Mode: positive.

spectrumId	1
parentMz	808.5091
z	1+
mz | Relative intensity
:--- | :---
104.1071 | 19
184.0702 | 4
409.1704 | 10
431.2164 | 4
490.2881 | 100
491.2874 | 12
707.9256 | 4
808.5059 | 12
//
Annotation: No confident match or formula.

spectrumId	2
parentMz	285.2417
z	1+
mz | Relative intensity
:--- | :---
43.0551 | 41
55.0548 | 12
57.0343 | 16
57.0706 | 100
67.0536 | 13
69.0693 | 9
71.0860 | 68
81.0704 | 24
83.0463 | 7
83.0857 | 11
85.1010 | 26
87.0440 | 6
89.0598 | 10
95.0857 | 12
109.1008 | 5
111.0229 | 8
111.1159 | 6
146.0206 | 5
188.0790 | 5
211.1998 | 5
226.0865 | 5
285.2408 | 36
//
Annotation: The ion is C17H33O3+. Likely class: Glycerolipids.
Assigned peaks: 43.0551 C3H7+ | 55.0548 C4H7+ | 57.0343 C3H5O+ | 57.0706 C4H9+ | 67.0536 C5H7+ | 69.0693 C5H9+ | 71.0860 C5H11+ | 81.0704 C6H9+ | 83.0857 C6H11+ | 85.1010 C6H13+ | 87.0440 C4H7O2+ | 95.0857 C7H11+ | 109.1008 C8H13+ | 111.1159 C8H15+ | 285.2408 precursor

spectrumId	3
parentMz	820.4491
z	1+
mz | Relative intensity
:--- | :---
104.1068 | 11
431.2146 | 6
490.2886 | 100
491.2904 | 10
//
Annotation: No confident match or formula.

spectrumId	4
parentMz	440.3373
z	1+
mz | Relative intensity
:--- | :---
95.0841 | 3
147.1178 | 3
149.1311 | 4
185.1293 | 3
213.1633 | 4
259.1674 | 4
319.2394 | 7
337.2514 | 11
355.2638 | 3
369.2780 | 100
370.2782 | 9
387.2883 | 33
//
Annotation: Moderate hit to Cholic Acid, Methyl Ester, COC(=O)CCC(C)C1CCC2C3C(O)CC4CC(O)CCC4(C)C3CC(O)C12C; C25H42O5 as [M+NH4]+. The formula is firmer than the structure. Compound class: Steroids and steroid derivatives. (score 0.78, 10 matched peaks).
Assigned peaks: 213.1633 C16H21+ | 337.2514 C24H33O+ | 369.2780 C25H37O2+ loss of H9NO3 | 387.2883 C25H39O3+ loss of 2 H2O + NH3

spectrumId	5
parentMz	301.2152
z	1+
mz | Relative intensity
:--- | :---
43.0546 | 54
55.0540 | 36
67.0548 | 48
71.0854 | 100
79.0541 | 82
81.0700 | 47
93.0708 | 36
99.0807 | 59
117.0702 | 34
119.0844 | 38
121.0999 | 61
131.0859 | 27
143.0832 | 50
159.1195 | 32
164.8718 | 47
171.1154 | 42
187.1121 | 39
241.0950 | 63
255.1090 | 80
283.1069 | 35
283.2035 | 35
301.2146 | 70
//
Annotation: The ion is C20H29O2+.
Assigned peaks: 43.0546 C3H7+ | 55.0540 C4H7+ | 67.0548 C5H7+ | 71.0854 C5H11+ | 79.0541 C6H7+ | 81.0700 C6H9+ | 93.0708 C7H9+ | 99.0807 C6H11O+ | 117.0702 C9H9+ | 119.0844 C9H11+ | 121.0999 C9H13+ | 131.0859 C10H11+ | 171.1154 C13H15+ | 187.1121 C13H15O+ | 283.2035 C20H27O+ loss of H2O | 301.2146 precursor

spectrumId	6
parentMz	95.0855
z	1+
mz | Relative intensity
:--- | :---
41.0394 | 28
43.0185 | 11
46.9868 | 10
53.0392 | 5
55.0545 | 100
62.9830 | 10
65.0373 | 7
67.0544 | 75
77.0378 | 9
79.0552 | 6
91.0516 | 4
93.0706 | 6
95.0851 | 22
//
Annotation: The ion is C7H11+.
Assigned peaks: 41.0394 C3H5+ loss of C4H6 | 53.0392 C4H5+ loss of C3H6 | 55.0545 C4H7+ loss of C3H4 | 65.0373 C5H5+ loss of C2H6 | 67.0544 C5H7+ loss of C2H4 | 79.0552 C6H7+ loss of CH4 | 95.0851 precursor

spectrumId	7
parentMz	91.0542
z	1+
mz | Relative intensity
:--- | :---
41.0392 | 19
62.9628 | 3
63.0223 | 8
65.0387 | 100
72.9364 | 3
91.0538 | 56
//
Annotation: The ion is C7H7+.
Assigned peaks: 41.0392 C3H5+ loss of C4H2 | 63.0223 C5H3+ loss of C2H4 | 65.0387 C5H5+ loss of C2H2 | 91.0538 precursor

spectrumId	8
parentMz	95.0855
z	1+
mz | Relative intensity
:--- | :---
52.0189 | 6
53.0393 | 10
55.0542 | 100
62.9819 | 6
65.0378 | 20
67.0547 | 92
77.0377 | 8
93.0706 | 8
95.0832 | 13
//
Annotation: The ion is C7H11+.
Assigned peaks: 53.0393 C4H5+ loss of C3H6 | 55.0542 C4H7+ loss of C3H4 | 65.0378 C5H5+ loss of C2H6 | 67.0547 C5H7+ loss of C2H4

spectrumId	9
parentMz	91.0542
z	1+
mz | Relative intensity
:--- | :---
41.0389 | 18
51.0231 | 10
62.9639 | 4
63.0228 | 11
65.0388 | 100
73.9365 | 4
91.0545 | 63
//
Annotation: The ion is C7H7+.
Assigned peaks: 41.0389 C3H5+ loss of C4H2 | 51.0231 C4H3+ loss of C3H4 | 63.0228 C5H3+ loss of C2H4 | 65.0388 C5H5+ loss of C2H2 | 91.0545 precursor

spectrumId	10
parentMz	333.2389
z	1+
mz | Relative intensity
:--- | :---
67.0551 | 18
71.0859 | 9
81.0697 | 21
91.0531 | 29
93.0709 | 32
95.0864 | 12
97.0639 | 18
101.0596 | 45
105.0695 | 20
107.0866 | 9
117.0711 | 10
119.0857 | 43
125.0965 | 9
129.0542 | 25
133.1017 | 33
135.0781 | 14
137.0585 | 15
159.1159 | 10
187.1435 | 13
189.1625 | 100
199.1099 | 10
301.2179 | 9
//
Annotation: The ion is C21H33O3+.
Assigned peaks: 67.0551 C5H7+ | 71.0859 C5H11+ | 81.0697 C6H9+ | 91.0531 C7H7+ | 93.0709 C7H9+ | 95.0864 C7H11+ | 97.0639 C6H9O+ | 101.0596 C5H9O2+ | 105.0695 C8H9+ | 107.0866 C8H11+ | 119.0857 C9H11+ | 125.0965 C8H13O+ | 129.0542 C6H9O3+ | 133.1017 C10H13+ | 137.0585 C8H9O2+ | 159.1159 C12H15+ | 189.1625 C14H21+ | 301.2179 C20H29O2+ loss of CH4O

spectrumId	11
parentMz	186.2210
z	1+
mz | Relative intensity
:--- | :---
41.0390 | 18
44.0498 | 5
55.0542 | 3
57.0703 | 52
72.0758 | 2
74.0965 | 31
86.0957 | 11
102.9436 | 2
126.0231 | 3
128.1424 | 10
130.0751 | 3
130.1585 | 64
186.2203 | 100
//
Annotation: The ion is C12H28N+. Likely class: Organonitrogen compounds.
Assigned peaks: 41.0390 C3H5+ | 44.0498 C2H6N+ | 55.0542 C4H7+ | 57.0703 C4H9+ | 74.0965 C4H12N+ | 86.0957 C5H12N+ | 128.1424 C8H18N+ loss of C4H10 | 130.1585 C8H20N+ loss of C4H8 | 186.2203 precursor

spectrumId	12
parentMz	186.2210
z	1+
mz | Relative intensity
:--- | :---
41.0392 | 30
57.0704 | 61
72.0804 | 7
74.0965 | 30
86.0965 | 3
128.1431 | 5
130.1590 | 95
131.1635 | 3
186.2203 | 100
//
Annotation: The ion is C12H28N+. Likely class: Organonitrogen compounds.
Assigned peaks: 41.0392 C3H5+ | 57.0704 C4H9+ | 72.0804 C4H10N+ | 74.0965 C4H12N+ | 128.1431 C8H18N+ loss of C4H10 | 130.1590 C8H20N+ loss of C4H8 | 186.2203 precursor

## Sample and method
Organism: Homo sapiens
MS platform: 6545 Q-TOF LC/MS
Dataset: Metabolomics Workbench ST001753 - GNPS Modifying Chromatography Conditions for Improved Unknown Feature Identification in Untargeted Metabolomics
